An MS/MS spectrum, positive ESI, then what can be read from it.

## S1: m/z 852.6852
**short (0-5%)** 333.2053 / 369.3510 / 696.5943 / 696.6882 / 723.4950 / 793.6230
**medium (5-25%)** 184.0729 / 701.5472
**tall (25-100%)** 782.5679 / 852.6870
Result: Level 3: PC O-42:4 | C50H94NO7P | [M+H]+. Eluted at 8.9 min.
Peak formulas, by exact mass: m/z 184.0729 C5H15NO4P+ | m/z 369.3510 C27H45+ | m/z 701.5472 C40H78O7P+ | m/z 852.6870 precursor

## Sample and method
Organism: Homo sapiens
Run details: material: plasma
Title: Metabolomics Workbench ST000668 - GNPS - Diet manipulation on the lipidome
